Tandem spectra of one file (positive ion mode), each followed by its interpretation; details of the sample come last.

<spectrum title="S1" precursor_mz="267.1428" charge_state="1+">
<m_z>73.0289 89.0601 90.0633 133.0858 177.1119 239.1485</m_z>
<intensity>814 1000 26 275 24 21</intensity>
<ion>"C3H5O2+" "C4H9O2+" "" "C6H13O3+" "" ""</ion>
</spectrum>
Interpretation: Ion C11H23O7+, likely [M+H]+ of C11H22O7; structure open. Retention 6.7 min.
Possible structures for C11H22O7 [M+H]+ (probability): 0.22 O=COCCOCCOCCOCCOCCO (in silico); 0.78 not listed

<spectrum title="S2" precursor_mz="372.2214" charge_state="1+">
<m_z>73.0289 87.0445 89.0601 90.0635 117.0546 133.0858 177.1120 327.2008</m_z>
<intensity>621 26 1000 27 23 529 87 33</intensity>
<ion>"C3H5O2+" "" "C4H9O2+" "" "" "C6H13O3+" "C8H17O4+" ""</ion>
</spectrum>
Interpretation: Ion C15H34NO9+, likely [M+NH4]+ of C15H30O9; structure open. Retention 7.1 min.
Possible structures for C15H30O9 [M+NH4]+ (probability): 0.22 O=COCCOCCOCCOCCOCCOCCOCCO (in silico); 0.05 O=C(O)CCOCCOCCOCCOCCOCCOCCO; 0.73 not listed

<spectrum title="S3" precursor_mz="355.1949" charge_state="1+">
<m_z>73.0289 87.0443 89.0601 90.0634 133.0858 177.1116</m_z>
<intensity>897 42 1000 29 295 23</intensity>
<ion>"C3H5O2+" "C4H7O2+" "C4H9O2+" "" "C6H13O3+" ""</ion>
</spectrum>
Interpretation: Ion C15H31O9+, likely [M+H]+ of C15H30O9; structure open. Retention 7.1 min.
Possible structures for C15H30O9 [M+H]+ (probability): 0.22 O=COCCOCCOCCOCCOCCOCCOCCO (in silico); 0.78 not listed

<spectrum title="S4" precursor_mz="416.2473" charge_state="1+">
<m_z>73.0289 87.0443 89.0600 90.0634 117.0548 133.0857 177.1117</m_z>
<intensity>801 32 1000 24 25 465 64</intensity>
<ion>"C3H5O2+" "" "C4H9O2+" "" "" "C6H13O3+" "C8H17O4+"</ion>
</spectrum>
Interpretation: Ion C17H38NO10+, likely [M+NH4]+ of C17H34O10; structure open. Retention 7.2 min.
Possible structures for C17H34O10 [M+NH4]+ (probability): 0.21 O=COCCOCCOCCOCCOCCOCCOCCOCCO (in silico); 0.79 not listed

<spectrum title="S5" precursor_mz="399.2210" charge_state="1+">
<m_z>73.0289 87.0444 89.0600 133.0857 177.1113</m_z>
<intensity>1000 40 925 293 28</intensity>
<ion>"C3H5O2+" "" "C4H9O2+" "C6H13O3+" ""</ion>
</spectrum>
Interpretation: Ion C17H35O10+, likely [M+H]+ of C17H34O10; structure open. Retention 7.3 min.
Possible structures for C17H34O10 [M+H]+ (probability): 0.17 O=COCCOCCOCCOCCOCCOCCOCCOCCO (in silico); 0.15 O=C(O)CCOCCOCCOCCOCCOCCOCCOCCO; 0.68 not listed

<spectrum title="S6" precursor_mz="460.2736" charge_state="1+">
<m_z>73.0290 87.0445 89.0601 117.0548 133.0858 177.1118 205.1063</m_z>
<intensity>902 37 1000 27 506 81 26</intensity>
<ion>"C3H5O2+" "" "C4H9O2+" "" "C6H13O3+" "C8H17O4+" ""</ion>
</spectrum>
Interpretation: Ion C19H42NO11+, likely [M+NH4]+ of C19H38O11; structure open. Likely class: Carboxylic acids and derivatives. Retention 7.5 min.
Possible structures for C19H38O11 [M+NH4]+ (probability): 0.21 O=COCCOCCOCCOCCOCCOCCOCCOCCOCCO (in silico); 0.79 not listed

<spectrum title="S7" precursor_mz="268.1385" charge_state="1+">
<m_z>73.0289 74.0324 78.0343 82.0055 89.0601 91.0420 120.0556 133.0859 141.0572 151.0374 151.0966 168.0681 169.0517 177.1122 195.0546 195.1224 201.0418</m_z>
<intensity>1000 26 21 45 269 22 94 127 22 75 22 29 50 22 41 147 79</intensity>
<ion>"C3H5O2+" "" "" "" "C4H9O2+" "" "" "C6H13O3+" "" "" "" "" "" "" "" "C8H19O5+ (C2H3NO2 lost)" ""</ion>
</spectrum>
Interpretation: Ion C10H22NO7+, likely [M+NH4]+ of C10H18O7; structure open. Likely class: Carboxylic acids and derivatives. Retention 7.7 min.
Possible structures for C10H18O7 [M+NH4]+ (probability): 0.44 2-[2-[2-(2-formyloxyethoxy)ethoxy]ethoxy]ethyl formate, O=COCCOCCOCCOCCOC=O; 0.06 O=CC(=O)OCCOCCOCCOCCO (in silico); 0.50 not listed

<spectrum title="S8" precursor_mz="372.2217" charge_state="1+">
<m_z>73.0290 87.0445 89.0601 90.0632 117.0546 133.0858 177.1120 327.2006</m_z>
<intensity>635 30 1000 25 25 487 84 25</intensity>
<ion>"C3H5O2+" "" "C4H9O2+" "" "" "C6H13O3+" "C8H17O4+" ""</ion>
</spectrum>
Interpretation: Ion C15H34NO9+, likely [M+NH4]+ of C15H30O9; structure open. Retention 7.7 min.
Possible structures for C15H30O9 [M+NH4]+ (probability): 0.22 O=COCCOCCOCCOCCOCCOCCOCCO (in silico); 0.05 O=C(O)CCOCCOCCOCCOCCOCCOCCO; 0.73 not listed

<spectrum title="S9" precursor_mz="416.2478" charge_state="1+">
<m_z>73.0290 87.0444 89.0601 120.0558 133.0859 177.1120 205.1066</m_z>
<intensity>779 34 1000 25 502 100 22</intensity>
<ion>"C3H5O2+" "" "C4H9O2+" "" "C6H13O3+" "C8H17O4+" ""</ion>
</spectrum>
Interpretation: Ion C17H38NO10+, likely [M+NH4]+ of C17H34O10; structure open. Retention 7.9 min.
Possible structures for C17H34O10 [M+NH4]+ (probability): 0.21 O=COCCOCCOCCOCCOCCOCCOCCOCCO (in silico); 0.79 not listed

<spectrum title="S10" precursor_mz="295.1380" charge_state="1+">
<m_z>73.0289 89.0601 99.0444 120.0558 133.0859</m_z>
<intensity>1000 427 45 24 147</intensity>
<ion>"C3H5O2+" "C4H9O2+" "C5H7O2+" "" "C6H13O3+"</ion>
</spectrum>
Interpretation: Ion formula probably C12H23O8+. Retention 8.1 min.
Possible structures for C12H22O8 [M+H]+ (probability): 0.13 O=COCCOCCOCCOCCOCCOC=O (in silico); 0.06 O=C(O)CCOCCOCCOCCOCCC(=O)O; 0.81 not listed

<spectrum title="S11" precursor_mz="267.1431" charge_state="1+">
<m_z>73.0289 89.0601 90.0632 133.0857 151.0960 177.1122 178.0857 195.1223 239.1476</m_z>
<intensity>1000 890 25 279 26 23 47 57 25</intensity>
<ion>"C3H5O2+" "C4H9O2+" "" "C6H13O3+" "" "" "" "C8H19O5+ (C3H4O2 lost)" ""</ion>
</spectrum>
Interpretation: Ion C11H23O7+, likely [M+H]+ of C11H22O7; structure open. Likely class: Carboxylic acids and derivatives. Retention 8.1 min.
Possible structures for C11H22O7 [M+H]+ (probability): 0.22 O=COCCOCCOCCOCCOCCO (in silico); 0.78 not listed

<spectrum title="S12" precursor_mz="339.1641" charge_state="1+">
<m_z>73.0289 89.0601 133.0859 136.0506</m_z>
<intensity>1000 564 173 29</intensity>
<ion>"C3H5O2+" "C4H9O2+" "C6H13O3+" ""</ion>
</spectrum>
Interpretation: Ion C14H27O9+, likely [M+H]+ of C14H26O9; structure open. Retention 8.4 min.
Possible structures for C14H26O9 [M+H]+ (probability): 0.43 O=C(O)CCOCCOCCOCCOCCOCCC(=O)O; 0.05 O=COCCOCCOCCOCCOCCOCCOC=O (in silico); 0.52 not listed

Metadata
Source given for the study: environmental samples
Material: fracking fluid
Method: carboxylic derivatization
Study: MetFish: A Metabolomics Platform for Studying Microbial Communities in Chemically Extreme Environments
